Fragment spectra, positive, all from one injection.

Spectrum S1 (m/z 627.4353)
Major | 210.1487 [C12H20NO2+], 242.1748 [C13H24NO3+], 337.2118 [C18H29N2O4+], 369.2380 [C19H33N2O5+]
Moderate | 209.1646 [C12H21N2O+], 227.1752 [C12H23N2O2+], 228.1594 [C12H22NO3+], 259.2015 [C13H27N2O3+], 336.2278 [C18H30N3O3+], 467.3589, 468.3430 [C25H46N3O5+], 595.4067 [C31H55N4O7+ (loss of CH4O)], 627.4321 [C32H59N4O8+ (precursor)]
Minor | 100.1124 [C6H14N+], 128.0708, 295.9605, 301.2975, 309.2532, 368.2542 [C19H34N3O4+], 405.1949, 405.2094, 428.4288, 436.3165 [C24H42N3O4+], 454.3274 [C24H44N3O5+], 485.3696 [C25H49N4O5+], 510.2872, 563.3804 [C30H51N4O6+ (loss of C2H8O2)], 609.4221 [C32H57N4O7+ (loss of H2O)]
Which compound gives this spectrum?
Likely formula C32H58N4O8 ([M+H]+, ion C32H59N4O8+). Likely class: Fatty Acyls. Estimated probability 0.96. tR 12.1 min.

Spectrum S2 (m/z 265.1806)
Major | 265.1796 [C16H25O3+ (precursor)]
Moderate | 205.1586 [C14H21O+ (loss of C2H4O2)], 247.1692 [C16H23O2+ (loss of H2O)]
Minor | 71.0861, 95.0860 [C7H11+], 99.0808 [C6H11O+], 107.0858 [C8H11+], 109.1014, 121.1014 [C9H13+], 135.0805, 145.1011 [C11H13+], 149.0960 [C10H13O+], 159.1168 [C12H15+], 163.1479 [C12H19+], 179.1428 [C12H19O+ (loss of C4H6O2)], 182.9021, 183.9120, 187.1476 [C14H19+ (loss of C2H6O3)], 191.1067 [C12H15O2+ (loss of C4H10O)], 201.1636 [C15H21+ (loss of CH2O2 + H2O)], 201.9226, 205.1224 [C13H17O2+ (loss of C3H8O)], 209.1171 [C12H17O3+ (loss of C4H8)], 218.9835, 219.1743 [C15H23O+ (loss of CH2O2)], 223.9069, 229.1585, 241.9174
Best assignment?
Composition C16H25O3+; not identified further. Estimated probability 1.00. tR 12.4 min.

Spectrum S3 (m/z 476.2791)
Major | 335.2578 [C21H35O3+]
Moderate | 133.0856 [C6H13O3+], 217.8710, 304.3761
Minor | 52.0403, 67.9874, 89.0601 [C4H9O2+], 107.9671, 123.0081, 127.1036, 156.8839, 158.9639, 176.0392, 210.1485 [C12H20NO2+], 227.1748, 232.9867, 274.2725, 313.1295, 358.7102, 382.3028, 393.7134, 404.2856, 434.0038, 443.3629, 453.3438, 454.3442, 463.6906, 476.2756 [C23H43NO7P+ (precursor)]
Which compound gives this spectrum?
Fragments are those of a lysophosphatidylethanolamine. Mass fits LPE 18:3, C23H42NO7P, as [M+H]+. tR 12.1 min.

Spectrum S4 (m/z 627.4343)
Major | 210.1486 [C12H20NO2+], 242.1748 [C13H24NO3+], 369.2381 [C19H33N2O5+]
Moderate | 228.1589 [C12H22NO3+], 259.2014 [C13H27N2O3+], 336.2277 [C18H30N3O3+], 337.2117 [C18H29N2O4+], 405.3392 [C29H43N+•], 436.3170 [C24H42N3O4+], 468.3421 [C25H46N3O5+], 550.3055, 595.4061 [C31H55N4O7+ (loss of CH4O)], 627.4323 [C32H59N4O8+ (precursor)]
Minor | 124.0567, 136.8583, 209.1648 [C12H21N2O+], 227.1754 [C12H23N2O2+], 307.0481, 334.1395 [C16H20N3O5+], 339.3468, 368.2539 [C19H34N3O4+], 371.2885, 396.4391, 414.0578, 454.3263 [C24H44N3O5+], 467.3580, 485.3694 [C25H49N4O5+], 574.5715
Annotation?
Likely formula C32H58N4O8 ([M+H]+, ion C32H59N4O8+). Likely class: Fatty Acyls. Estimated probability 0.93. tR 12.7 min.

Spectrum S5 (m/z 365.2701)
Major | 329.2472 [C22H33O2+ (loss of 2 H2O)], 347.2578 [C22H35O3+ (loss of H2O)]
Moderate | 365.2684 [C22H37O4+ (precursor)]
Minor | 289.2162, 301.2523, 311.2367 [C22H31O+ (loss of 3 H2O)]
Annotation?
Composition C22H37O4+; not identified further. Estimated probability 1.00. tR 13.0 min.

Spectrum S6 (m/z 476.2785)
Major | 335.2575 [C21H35O3+]
Moderate | 89.0601 [C4H9O2+], 405.3628, 405.3922
Minor | 69.0525, 80.9485, 93.1286, 98.0167, 133.0857 [C6H13O3+], 245.0898, 297.2799 [C19H37O2+], 405.2170, 405.3051, 405.3267, 405.3779, 412.0354
Best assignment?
[M+H]+ of LPE 18:3, C23H42NO7P (rule-based lipid annotation). Double-bond position and branching are not determined. tR 12.4 min.

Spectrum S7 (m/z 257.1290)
Major | 257.1283 [C15H17N2O2+ (precursor)]
Moderate | 228.0891 [C13H12N2O2+•], 229.0971 [C13H13N2O2+ (loss of C2H4)], 229.1335 [C14H17N2O+ (loss of CO)], 242.1049 [C14H14N2O2+•]
Minor | 81.0704, 83.0861, 95.0162, 95.0859 [C7H11+], 97.1016, 109.1014, 118.0318, 123.1170, 184.1119, 187.0865, 200.0945, 212.1069 [C14H14NO+ (loss of CH3NO)], 214.1100, 214.1225 [C14H16NO+ (loss of HNCO)], 215.9612, 239.1176 [C15H15N2O+ (loss of H2O)], 239.1465, 240.1018 [C15H14NO2+ (loss of NH3)]
Best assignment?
Composition C15H17N2O2+; not identified further. Estimated probability 1.00. tR 12.4 min.

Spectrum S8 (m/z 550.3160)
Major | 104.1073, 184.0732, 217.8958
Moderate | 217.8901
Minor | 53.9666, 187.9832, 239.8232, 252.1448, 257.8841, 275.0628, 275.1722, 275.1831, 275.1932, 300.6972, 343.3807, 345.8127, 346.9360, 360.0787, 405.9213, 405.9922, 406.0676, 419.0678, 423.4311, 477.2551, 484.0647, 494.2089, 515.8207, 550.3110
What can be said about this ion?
Not annotated. tR 12.9 min.

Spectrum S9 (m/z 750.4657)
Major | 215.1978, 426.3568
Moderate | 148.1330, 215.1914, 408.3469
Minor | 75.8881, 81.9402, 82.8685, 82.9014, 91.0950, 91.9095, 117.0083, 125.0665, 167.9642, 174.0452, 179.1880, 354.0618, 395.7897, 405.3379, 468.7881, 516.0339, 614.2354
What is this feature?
Unassigned. tR 13.1 min.

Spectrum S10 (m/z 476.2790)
Major | 335.2579 [C21H35O3+]
Moderate | 133.0859 [C6H13O3+]
Minor | 57.9908, 79.9266, 80.9485, 81.0706 [C6H9+], 90.0476, 123.0330, 136.0899, 168.0852, 208.8505, 217.8731, 217.8818, 304.3777, 337.3458, 403.9312, 403.9543, 403.9704, 404.0033, 434.2691 [C21H41NO6P+ (loss of C2H2O)]
Annotation?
Fragments are those of a lysophosphatidylethanolamine. Mass fits LPE 18:3, C23H42NO7P, as [M+H]+. Double-bond position and branching are not determined. tR 12.9 min.

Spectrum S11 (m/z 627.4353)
Major | 210.1487 [C12H20NO2+], 242.1749 [C13H24NO3+], 337.2118 [C18H29N2O4+], 369.2380 [C19H33N2O5+]
Moderate | 228.1591 [C12H22NO3+], 259.2014 [C13H27N2O3+], 336.2277 [C18H30N3O3+], 467.3588, 468.3427 [C25H46N3O5+], 595.4062 [C31H55N4O7+ (loss of CH4O)], 627.4321 [C32H59N4O8+ (precursor)]
Minor | 100.1124 [C6H14N+], 128.0708, 182.1539 [C11H20NO+], 209.1646 [C12H21N2O+], 227.1752 [C12H23N2O2+], 309.2538, 349.7580, 355.2238, 368.2544 [C19H34N3O4+], 407.1795, 407.1965, 436.3169 [C24H42N3O4+], 453.3431, 454.3271 [C24H44N3O5+], 485.3686 [C25H49N4O5+], 563.3798, 609.4224 [C32H57N4O7+ (loss of H2O)]
Which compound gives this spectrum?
Likely formula C32H58N4O8 ([M+H]+, ion C32H59N4O8+). Likely class: Fatty Acyls. Estimated probability 0.97. tR 12.5 min.

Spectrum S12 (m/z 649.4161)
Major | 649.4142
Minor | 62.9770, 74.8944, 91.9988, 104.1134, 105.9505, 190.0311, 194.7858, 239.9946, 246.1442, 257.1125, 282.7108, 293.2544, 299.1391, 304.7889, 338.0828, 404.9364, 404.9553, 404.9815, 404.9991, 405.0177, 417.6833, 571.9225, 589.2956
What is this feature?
Not annotated. tR 12.9 min.

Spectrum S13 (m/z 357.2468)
Major | 321.2242 [C20H33OS+ (loss of 2 H2O)], 339.2347 [C20H35O2S+ (loss of H2O)]
Moderate | 67.0549 [C5H7+], 81.0705 [C6H9+], 93.0702 [C7H9+], 95.0163 [C2H7O2S+], 95.0859 [C7H11+], 107.0858 [C8H11+], 109.1014 [C8H13+], 121.1012 [C9H13+], 135.1168 [C10H15+], 245.2262 [C18H29+], 257.0989, 357.2433 [C20H37O3S+ (precursor)]
Minor | 69.0705 [C5H9+], 111.0806 [C7H11O+], 149.1322 [C11H17+], 161.1321 [C12H17+], 198.1848, 210.1489, 241.0858, 245.1568 [C13H25O2S+], 281.1932 [C17H29OS+ (loss of C3H8O2)], 283.1325, 283.1719 [C16H27O2S+ (loss of C4H10O)], 297.1479, 325.1432, 325.2484
What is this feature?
Level 4: C20H37O3S+. tR 12.9 min.

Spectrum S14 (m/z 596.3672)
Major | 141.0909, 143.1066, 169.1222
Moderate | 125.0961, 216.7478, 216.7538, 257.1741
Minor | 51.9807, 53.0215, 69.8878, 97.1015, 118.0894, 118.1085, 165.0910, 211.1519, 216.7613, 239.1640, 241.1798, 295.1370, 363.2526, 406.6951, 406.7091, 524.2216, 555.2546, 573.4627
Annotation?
Unassigned. tR 12.8 min.

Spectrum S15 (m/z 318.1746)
Major | 318.1731 [C15H28NO4S+ (precursor)]
Moderate | 214.1799 [C12H24NO2+], 223.1148 [C13H19OS+ (loss of C2H9NO3)], 240.1414 [C13H22NOS+ (loss of C2H6O3)], 258.1520 [C13H24NO2S+ (loss of C2H4O2)], 272.1675 [C14H26NO2S+ (loss of CH2O2)], 286.1469 [C14H24NO3S+ (loss of CH4O)], 301.1467 [C15H25O4S+ (loss of NH3)]
Minor | 76.0221 [C2H6NS+], 87.0268 [C4H7S+], 97.0110 [C5H5S+], 113.0420 [C6H9S+], 121.1013 [C9H13+], 123.0263 [C7H7S+], 132.0114 [C4H6NO2S+], 135.1168 [C10H15+], 145.1010 [C11H13+], 163.1116 [C11H15O+], 165.1274 [C11H17O+], 179.0886, 182.1539 [C11H20NO+], 197.0995 [C11H17OS+], 199.1147 [C11H19OS+], 205.1047 [C13H17S+], 238.1322, 241.1255 [C13H21O2S+ (loss of C2H7NO2)], 276.8735, 300.1419
Identity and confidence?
Likely formula C15H27NO4S ([M+H]+, ion C15H28NO4S+). Likely class: Carboxylic acids and derivatives. Estimated probability 0.92. tR 12.1 min.
Possible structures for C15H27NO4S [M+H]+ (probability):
  COC(=O)CCCCCCCCCC1NC(C(=O)O)CS1 (in silico), p=18%
  not listed, p=82%

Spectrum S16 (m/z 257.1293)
Major | 257.1282 [C15H17N2O2+ (precursor)]
Moderate | 229.0971 [C13H13N2O2+ (loss of C2H4)], 229.1334 [C14H17N2O+ (loss of CO)]
Minor | 81.0705 [C6H9+], 83.0861, 95.0163, 95.0859 [C7H11+], 109.1014 [C8H13+], 123.1169, 184.1119, 187.0865 [C11H11N2O+ (loss of C4H6O)], 200.0944, 201.1021, 201.1386, 212.1068 [C14H14NO+ (loss of CH3NO)], 214.1225 [C14H16NO+ (loss of HNCO)], 215.9613, 228.0891 [C13H12N2O2+•], 239.1178, 240.1018 [C15H14NO2+ (loss of NH3)], 240.1956, 242.1048 [C14H14N2O2+•]
Identity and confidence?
Composition C15H17N2O2+; not identified further. Estimated probability 1.00. tR 12.1 min.

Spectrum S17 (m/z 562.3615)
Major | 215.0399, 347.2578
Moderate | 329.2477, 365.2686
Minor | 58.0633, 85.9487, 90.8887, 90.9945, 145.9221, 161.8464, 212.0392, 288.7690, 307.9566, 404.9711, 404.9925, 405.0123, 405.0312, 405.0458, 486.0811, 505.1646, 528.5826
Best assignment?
No confident match or formula. tR 12.8 min.

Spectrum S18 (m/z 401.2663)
Major | 210.1487 [C12H20NO2+], 242.1749 [C13H24NO3+]
Moderate | 100.1124 [C6H14N+], 228.1594 [C12H22NO3+], 259.2015 [C13H27N2O3+], 337.2120 [C18H29N2O4+ (loss of C2H8O2)], 369.2381 [C19H33N2O5+ (loss of CH4O)], 401.2644 [C20H37N2O6+ (precursor)]
Minor | 128.0706, 227.1752 [C12H23N2O2+]
What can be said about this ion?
Likely formula C20H36N2O6 ([M+H]+, ion C20H37N2O6+). Likely class: Fatty Acyls. Estimated probability 0.98. tR 12.2 min.
Possible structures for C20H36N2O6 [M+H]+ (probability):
  COC(=O)CCCCC(=O)NCCCCCCNC(=O)CCCCC(=O)OC, p=24%
  O=C(O)CCCCCC(=O)NCCCCCCNC(=O)CCCCCC(=O)O, p=3%
  not listed, p=73%

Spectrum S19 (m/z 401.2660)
Major | 210.1487 [C12H20NO2+], 242.1749 [C13H24NO3+]
Moderate | 100.1124 [C6H14N+], 217.1903 [C11H25N2O2+], 228.1593 [C12H22NO3+], 259.2015 [C13H27N2O3+], 337.2119 [C18H29N2O4+ (loss of C2H8O2)], 369.2381 [C19H33N2O5+ (loss of CH4O)], 401.2647 [C20H37N2O6+ (precursor)]
Minor | 128.0707, 227.1752 [C12H23N2O2+]
What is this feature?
Likely formula C20H36N2O6 ([M+H]+, ion C20H37N2O6+). Likely class: Fatty Acyls. Estimated probability 0.97. tR 12.3 min.
Possible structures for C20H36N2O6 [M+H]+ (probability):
  COC(=O)CCCCC(=O)NCCCCCCNC(=O)CCCCC(=O)OC, p=24%
  O=C(O)CCCCCC(=O)NCCCCCCNC(=O)CCCCCC(=O)O, p=3%
  not listed, p=73%

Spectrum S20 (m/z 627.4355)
Major | 210.1488 [C12H20NO2+], 242.1750 [C13H24NO3+], 337.2119 [C18H29N2O4+], 369.2383 [C19H33N2O5+], 627.4324 [C32H59N4O8+ (precursor)]
Moderate | 228.1593 [C12H22NO3+], 259.2015 [C13H27N2O3+], 336.2278 [C18H30N3O3+], 467.3591, 468.3429 [C25H46N3O5+], 485.3692 [C25H49N4O5+], 595.4064 [C31H55N4O7+ (loss of CH4O)]
Minor | 100.1125 [C6H14N+], 128.0705, 182.1538, 209.1647 [C12H21N2O+], 227.1751 [C12H23N2O2+], 309.2534, 354.2382, 368.2541 [C19H34N3O4+], 408.0566, 408.0716, 436.3162 [C24H42N3O4+], 454.3271 [C24H44N3O5+], 563.3805, 609.4210 [C32H57N4O7+ (loss of H2O)]
Identity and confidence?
Likely formula C32H58N4O8 ([M+H]+, ion C32H59N4O8+). Likely class: Fatty Acyls. Estimated probability 0.97. tR 12.4 min.

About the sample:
Source: Euploea core
Instrument: Q Exactive
Study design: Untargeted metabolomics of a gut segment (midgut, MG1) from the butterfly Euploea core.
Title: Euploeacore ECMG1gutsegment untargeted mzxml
